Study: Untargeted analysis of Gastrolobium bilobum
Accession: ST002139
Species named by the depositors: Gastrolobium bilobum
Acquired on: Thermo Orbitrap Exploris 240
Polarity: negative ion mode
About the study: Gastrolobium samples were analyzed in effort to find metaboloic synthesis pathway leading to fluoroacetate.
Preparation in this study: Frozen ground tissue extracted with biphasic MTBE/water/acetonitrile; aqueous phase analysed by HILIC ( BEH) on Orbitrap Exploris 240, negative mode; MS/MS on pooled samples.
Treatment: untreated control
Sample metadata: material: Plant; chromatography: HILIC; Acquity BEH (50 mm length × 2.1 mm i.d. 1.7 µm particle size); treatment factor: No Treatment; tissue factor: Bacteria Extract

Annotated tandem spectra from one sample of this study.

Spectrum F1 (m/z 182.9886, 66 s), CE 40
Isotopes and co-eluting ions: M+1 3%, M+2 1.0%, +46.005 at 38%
68.9958 -> I=59 [CF3- loss of C2HF3O2], 112.9856 -> I=100 [C2F3O2- loss of CHF3], 182.9884 -> I=6 [C3HF6O2- precursor]
ID: The ion is C3HF6O2-. Class: Organooxygen compounds. (p = 0.99)

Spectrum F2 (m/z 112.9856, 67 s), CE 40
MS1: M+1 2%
44.9982 -> I=29, 68.9958 -> I=100 [CF3- loss of CO2], 112.9856 -> I=30 [C2F3O2- precursor]
ID: The ion is C2F3O2-. Class: Carboxylic acids and derivatives. Possibly formed in the source. (p = 0.98)

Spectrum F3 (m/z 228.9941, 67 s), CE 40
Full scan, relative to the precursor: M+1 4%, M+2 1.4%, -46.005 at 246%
68.9958 -> I=34 [CF3- loss of C3H3F3O4], 112.9856 -> I=100 [C2F3O2- loss of C2H3F3O2], 132.9915 -> I=7 [C2HF4O2- loss of C2H2F2O2], 182.9887 -> I=60 [C3HF6O2- loss of CH2O2], 202.0787 -> I=26
203.0838 -> I=4
ID: The ion is C4H3F6O4-. Class: Organooxygen compounds. (p = 0.98)

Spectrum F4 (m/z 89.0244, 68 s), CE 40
41.0033 -> I=3 [C2HO- loss of CH4O2], 43.0066 -> I=3, 43.0190 -> I=15 [C2H3O- loss of CH2O2], 72.8931 -> I=2, 89.0244 -> I=100 [C3H5O3- precursor]
ID: The ion is C3H5O3-. Class: Hydroxy acids and derivatives. (p = 1.00)

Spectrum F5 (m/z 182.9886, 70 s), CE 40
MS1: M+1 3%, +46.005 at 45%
68.9958 -> I=59 [CF3- loss of C2HF3O2], 112.9856 -> I=100 [C2F3O2- loss of CHF3], 182.9883 -> I=5 [C3HF6O2- precursor]
ID: The ion is C3HF6O2-. Class: Organooxygen compounds. (p = 0.99)

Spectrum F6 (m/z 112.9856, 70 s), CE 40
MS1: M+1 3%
44.9982 -> I=30, 68.9958 -> I=100 [CF3- loss of CO2], 112.9856 -> I=33 [C2F3O2- precursor]
ID: The ion is C2F3O2-. Class: Carboxylic acids and derivatives. Possibly formed in the source. (p = 0.98)

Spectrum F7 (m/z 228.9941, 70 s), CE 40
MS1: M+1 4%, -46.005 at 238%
68.9958 -> I=35 [CF3- loss of C3H3F3O4], 112.9856 -> I=100 [C2F3O2- loss of C2H3F3O2], 132.9921 -> I=5 [C2HF4O2- loss of C2H2F2O2], 182.9885 -> I=52 [C3HF6O2- loss of CH2O2], 202.0787 -> I=24
ID: The ion is C4H3F6O4-. Class: Organooxygen compounds. (p = 0.98)

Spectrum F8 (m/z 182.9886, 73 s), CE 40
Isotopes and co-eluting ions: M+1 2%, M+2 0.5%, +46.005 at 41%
68.9958 -> I=52 [CF3- loss of C2HF3O2], 112.9856 -> I=100 [C2F3O2- loss of CHF3], 182.9886 -> I=6 [C3HF6O2- precursor]
ID: The ion is C3HF6O2-. (p = 0.98)

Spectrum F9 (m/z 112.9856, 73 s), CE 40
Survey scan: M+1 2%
44.9982 -> I=31, 68.9958 -> I=100 [CF3- loss of CO2], 112.9856 -> I=32 [C2F3O2- precursor]
ID: The ion is C2F3O2-. Class: Carboxylic acids and derivatives. Possibly formed in the source. (p = 0.98)

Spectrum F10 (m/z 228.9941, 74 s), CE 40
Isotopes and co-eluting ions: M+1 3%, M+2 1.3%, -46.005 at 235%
68.9958 -> I=33 [CF3- loss of C3H3F3O4], 112.9856 -> I=100 [C2F3O2- loss of C2H3F3O2], 132.9920 -> I=5 [C2HF4O2- loss of C2H2F2O2], 182.9886 -> I=56 [C3HF6O2- loss of CH2O2], 202.0789 -> I=19
ID: The ion is C4H3F6O4-. Class: Organooxygen compounds. (p = 0.98)

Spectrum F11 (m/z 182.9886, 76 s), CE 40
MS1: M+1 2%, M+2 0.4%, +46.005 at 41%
68.9958 -> I=52 [CF3- loss of C2HF3O2], 112.9856 -> I=100 [C2F3O2- loss of CHF3], 182.9884 -> I=6 [C3HF6O2- precursor]
ID: The ion is C3HF6O2-. (p = 0.94)

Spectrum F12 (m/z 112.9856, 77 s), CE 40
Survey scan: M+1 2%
44.9982 -> I=34, 68.9958 -> I=100 [CF3- loss of CO2], 112.9857 -> I=33 [C2F3O2- precursor]
ID: The ion is C2F3O2-. Class: Carboxylic acids and derivatives. Possibly formed in the source. (p = 0.98)

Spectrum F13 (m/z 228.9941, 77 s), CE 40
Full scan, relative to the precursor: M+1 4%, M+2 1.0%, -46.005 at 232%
68.9958 -> I=32 [CF3- loss of C3H3F3O4], 112.9856 -> I=100 [C2F3O2- loss of C2H3F3O2], 132.9918 -> I=6 [C2HF4O2- loss of C2H2F2O2], 182.9886 -> I=58 [C3HF6O2- loss of CH2O2], 202.0787 -> I=16
ID: The ion is C4H3F6O4-. Class: Organooxygen compounds. (p = 0.98)

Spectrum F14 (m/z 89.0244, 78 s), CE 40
43.0189 -> I=17 [C2H3O- loss of CH2O2], 52.9849 -> I=2, 55.9126 -> I=2, 89.0244 -> I=100 [C3H5O3- precursor]
ID: The ion is C3H5O3-. (p = 1.00)

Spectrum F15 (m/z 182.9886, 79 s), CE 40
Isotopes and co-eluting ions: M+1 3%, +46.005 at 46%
68.9958 -> I=52 [CF3- loss of C2HF3O2], 112.9856 -> I=100 [C2F3O2- loss of CHF3], 182.9885 -> I=6 [C3HF6O2- precursor]
ID: The ion is C3HF6O2-. (p = 0.97)

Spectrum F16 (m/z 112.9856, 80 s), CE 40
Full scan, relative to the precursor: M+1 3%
44.9982 -> I=29, 68.9958 -> I=100 [CF3- loss of CO2], 112.9856 -> I=32 [C2F3O2- precursor]
ID: The ion is C2F3O2-. Class: Carboxylic acids and derivatives. Possibly formed in the source. (p = 0.98)

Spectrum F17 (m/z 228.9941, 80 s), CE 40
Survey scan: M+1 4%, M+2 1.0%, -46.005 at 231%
68.9958 -> I=32 [CF3- loss of C3H3F3O4], 112.9856 -> I=100 [C2F3O2- loss of C2H3F3O2], 132.9918 -> I=6 [C2HF4O2- loss of C2H2F2O2], 182.9886 -> I=59 [C3HF6O2- loss of CH2O2], 202.0788 -> I=19
ID: The ion is C4H3F6O4-. Class: Organooxygen compounds. (p = 0.98)

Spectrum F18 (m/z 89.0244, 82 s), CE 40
41.0033 -> I=4 [C2HO- loss of CH4O2], 43.0189 -> I=16 [C2H3O- loss of CH2O2], 82.9979 -> I=2, 89.0244 -> I=100 [C3H5O3- precursor]
ID: The ion is C3H5O3-. (p = 0.99)
